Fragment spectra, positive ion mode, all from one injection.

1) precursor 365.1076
365.1053 100 precursor
203.0535 55 C6H12NaO6+
261.0330 14
314.0922 7
219.0187 6
155.0242 6
204.0549 6
163.0193 5
159.0905 5
185.0424 5 C6H10NaO5+
170.9985 5
279.0484 4
183.0947 4
273.0365 4
303.0881 4
158.9834 4
168.0901 4
291.0301 4 C8H12NaO10+ loss of C4H10O
127.0290 4
177.0096 4
183.0172 4
243.0231 3
Annotation: Composition C12H22NaO11+; not identified further. Likely class: Organooxygen compounds. RT = 1.0 min

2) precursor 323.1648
145.0277 100 C9H5O2+
177.0568 74
117.0324 30 C8H5O+
163.0389 13 C9H7O3+
149.0619 9
146.0388 8
178.0616 7
150.0640 6
118.0360 5
139.0439 4
190.0458 4
185.0599 3
130.0871 3
132.0830 3
237.0126 3
Annotation: C16H23N2O5+; most likely C16H22N2O5 as [M+H]+. No structure assigned. Likely class: Cinnamic acids and derivatives. RT = 1.3 min.
Ranked candidates for C16H22N2O5 [M+H]+: Feruloyl lysine, COc1cc(C=CC(=O)NCCCCC(N)C(=O)O)ccc1O (in silico) (12%); COc1cc(C=CC(=O)NC(CCCCN)C(=O)O)ccc1O (in silico) (3%); not listed (85%)

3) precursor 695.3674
222.1157 100
695.3625 76 precursor
293.1878 41
223.1198 13
294.1887 9
123.0440 8 C7H7O2+
693.3474 7
165.0556 6 C9H9O3+
531.3165 6
457.2349 5
513.3060 5
221.1297 4 C12H17N2O2+
692.3466 3
236.1306 3
678.3480 2
458.2443 2
532.3151 2
530.2957 2
112.1114 2
691.3248 1
474.2635 1
455.2182 1
Annotation: C37H51N4O9+; most likely C37H50N4O9 as [M+H]+. No structure assigned. Likely class: Phenols. RT = 1.7 min.
Ranked candidates for C37H50N4O9 [M+H]+: NCCCN(CCCCN(CCCNC(=O)CCc1ccc(O)c(O)c1)C(=O)CCc1ccc(O)c(O)c1)C(=O)CCc1ccc(O)c(O)c1 (19%); O=C(CCc1ccc(O)c(O)c1)NCCCNCCCCN(CCCNC(=O)CCc1ccc(O)c(O)c1)C(=O)CCc1ccc(O)c(O)c1 (in silico) (19%); not listed (62%)

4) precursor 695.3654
222.1155 100
695.3636 73 precursor
293.1882 34
223.1176 14
165.0543 10 C9H9O3+
693.3477 9
123.0441 8 C7H7O2+
294.1919 8
531.3140 6
221.1292 5 C12H17N2O2+
112.1099 5
457.2327 4
513.3032 4
678.3445 3
474.2527 3
532.3227 3
236.1337 2
100.0733 2
514.3087 2
677.3492 2
129.1372 2
692.3423 2
Annotation: C37H51N4O9+; most likely C37H50N4O9 as [M+H]+. No structure assigned. RT = 1.8 min.
Ranked candidates for C37H50N4O9 [M+H]+: NCCCN(CCCCN(CCCNC(=O)CCc1ccc(O)c(O)c1)C(=O)CCc1ccc(O)c(O)c1)C(=O)CCc1ccc(O)c(O)c1 (19%); O=C(CCc1ccc(O)c(O)c1)NCCCNCCCCN(CCCNC(=O)CCc1ccc(O)c(O)c1)C(=O)CCc1ccc(O)c(O)c1 (in silico) (19%); not listed (62%)

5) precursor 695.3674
222.1153 100
695.3630 70 precursor
293.1902 35 C21H25O+
693.3520 12
223.1171 12
165.0541 8 C9H9O3+
531.3207 7
457.2330 5
294.1911 5
221.1306 5
123.0441 4 C7H7O2+
513.3046 3
474.2643 2
532.3182 2
677.3565 2
692.3413 2
236.1269 2
455.2212 1
112.1105 1
224.1213 1
220.1009 1
295.1967 1
Annotation: C37H51N4O9+; most likely C37H50N4O9 as [M+H]+. No structure assigned. RT = 1.8 min.
Ranked candidates for C37H50N4O9 [M+H]+: NCCCN(CCCCN(CCCNC(=O)CCc1ccc(O)c(O)c1)C(=O)CCc1ccc(O)c(O)c1)C(=O)CCc1ccc(O)c(O)c1 (19%); O=C(CCc1ccc(O)c(O)c1)NCCCNCCCCN(CCCNC(=O)CCc1ccc(O)c(O)c1)C(=O)CCc1ccc(O)c(O)c1 (in silico) (19%); not listed (62%)

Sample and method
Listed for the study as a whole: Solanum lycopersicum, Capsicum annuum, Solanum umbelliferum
MS platform: micrOTOF-Q II
Preparation in this study: Tissue extracted in 2:2:1 ethyl acetate:methanol:water with bead beating, dried, resuspended in 9:1 methanol:water; Agilent 1290 UHPLC, C18 Kinetex column, Bruker QTOF ESI positive, DDA.
Extract: ethyl acetate:methanol:water 2:2:1
Material: stem
Study: 3D Nightshades MTQ
